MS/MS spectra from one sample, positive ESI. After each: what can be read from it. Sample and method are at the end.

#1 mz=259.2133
84.0446[0.14] (C4H6NO+)
93.0700[0.06] (C7H9+)
95.0856[0.06] (C7H11+)
97.1013[0.10] (C7H13+)
107.0858[0.10] (C8H11+)
114.0664[0.93] (C4H8N3O+)
114.1280[0.24] (C7H16N+)
121.0652[0.05] (C8H9O+)
121.1014[0.06] (C9H13+)
123.0803[0.06] (C8H11O+)
125.0963[0.08] (C8H13O+)
135.0806[0.05] (C9H11O+)
145.1012[0.06]
149.0965[0.06]
157.1011[0.07]
167.0702[0.05]
167.1071[0.06]
168.1386[1.00] (C10H18NO+ (C2H9N3O lost))
171.1168[0.07]
181.0863[0.09]
185.1170[0.10]
185.1329[0.06]
199.1118[0.06]
200.1648[0.35] (C11H22NO2+ (CH5N3 lost))
210.1605[0.43] (C11H20N3O+ (CH7NO lost))
213.1278[0.05]
242.1867[0.09] (C12H24N3O2+ (NH3 lost))
259.2130[0.88] (C12H27N4O2+ (precursor))
What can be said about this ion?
Ion formula probably C12H27N4O2+. Estimated probability 0.75. tR 5.3 min.

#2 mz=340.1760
80.0497[0.22] (C5H6N+)
83.0857[0.47] (C6H11+)
89.0598[0.32] (C4H9O2+)
95.0856[0.43] (C7H11+)
99.0441[0.12] (C5H7O2+)
111.0805[0.33] (C7H11O+)
119.0856[0.13] (C9H11+)
129.0911[0.27] (C7H13O2+)
133.0860[0.12] (C6H13O3+)
133.1013[0.16] (C10H13+)
140.0707[0.12] (C7H10NO2+)
155.1068[1.00] (C9H15O2+)
161.0962[0.16] (C11H13O+)
166.0864[0.13] (C9H12NO2+)
173.1174[0.21] (C9H17O3+)
175.1119[0.40] (C12H15O+)
202.1227[0.26] (C13H16NO+)
203.1067[0.36] (C13H15O2+)
207.1382[0.19] (C13H19O2+)
217.1437[0.23] (C11H21O4+)
230.1177[0.11] (C14H16NO2+)
234.1491[0.19] (C14H20NO2+)
262.1441[0.22] (C15H20NO3+ (C2H6O3 lost))
280.1544[0.10] (C15H22NO4+ (C2H4O2 lost))
294.1703[0.73] (C16H24NO4+ (CH2O2 lost))
305.1963[0.68]
308.1492[0.11] (C16H22NO5+ (CH4O lost))
340.1760[0.89] (C17H26NO6+ (precursor))
What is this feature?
Ion formula C17H26NO6+; adduct and structure open. Estimated probability 0.99. tR 5.2 min.

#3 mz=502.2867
87.0442[0.03]
89.0599[0.20] (C4H9O2+)
99.0442[0.29] (C5H7O2+)
115.0392[0.09] (C5H7O3+)
117.0548[0.04] (C5H9O3+)
133.0861[0.13] (C6H13O3+)
145.0498[0.05] (C6H9O4+)
159.0655[1.00] (C7H11O4+)
177.1123[0.03]
189.0758[0.02]
233.1020[0.03]
485.2591[0.02]
What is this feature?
Level 4: C21H40O12 | [M+NH4]+. tR 5.2 min.

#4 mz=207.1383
81.0701[0.04] (C6H9+)
85.0287[1.00] (C4H5O2+)
91.0543[0.04]
95.0857[0.03]
105.0702[0.07] (C8H9+)
107.0857[0.05] (C8H11+)
109.0650[0.04]
109.1013[0.03]
119.0858[0.11] (C9H11+ (C4H8O2 lost))
121.1014[0.04]
123.0807[0.05] (C8H11O+ (C5H8O lost))
123.1170[0.45] (C9H15+ (C4H4O2 lost))
133.0650[0.04] (C9H9O+ (C4H10O lost))
133.1015[0.07] (C10H13+ (C3H6O2 lost))
137.0963[0.03]
143.0858[0.03]
147.0809[0.12] (C10H11O+ (C3H8O lost))
147.1171[0.07] (C11H15+ (C2H4O2 lost))
149.0963[0.07] (C10H13O+ (C3H6O lost))
151.0758[0.08] (C9H11O2+ (C4H8 lost))
161.0964[0.12] (C11H13O+ (C2H6O lost))
161.1328[0.05] (C12H17+ (CH2O2 lost))
165.0910[0.03]
174.1042[0.05]
179.1062[0.03]
189.0908[0.05]
189.1277[0.53] (C13H17O+ (H2O lost))
207.1380[0.46] (C13H19O2+ (precursor))
Best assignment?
Ion formula C13H19O2+; adduct and structure open. Estimated probability 0.99. tR 5.2 min.

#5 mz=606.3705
87.0443[1.00] (C4H7O2+)
89.0599[0.27] (C4H9O2+)
103.0392[0.04] (C4H7O3+)
117.0547[0.07] (C5H9O3+)
131.0704[0.05] (C6H11O3+)
133.0861[0.18] (C6H13O3+)
177.1124[0.05] (C8H17O4+)
219.1231[0.03]
What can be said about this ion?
Likely formula C26H52O14 ([M+NH4]+, ion C26H56NO14+). Class: Carboxylic acids and derivatives. Estimated probability 1.00. tR 5.2 min.
Candidates for C26H52O14 [M+NH4]+, with the chance of each: CC(=O)OCCOCCOCCOCCOCCOCCOCCOCCOCCOCCOCCOCCO (in silico), p=0.23 | other, p=0.77

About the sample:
Source given for the study: environmental samples
MS platform: Q Exactive
Study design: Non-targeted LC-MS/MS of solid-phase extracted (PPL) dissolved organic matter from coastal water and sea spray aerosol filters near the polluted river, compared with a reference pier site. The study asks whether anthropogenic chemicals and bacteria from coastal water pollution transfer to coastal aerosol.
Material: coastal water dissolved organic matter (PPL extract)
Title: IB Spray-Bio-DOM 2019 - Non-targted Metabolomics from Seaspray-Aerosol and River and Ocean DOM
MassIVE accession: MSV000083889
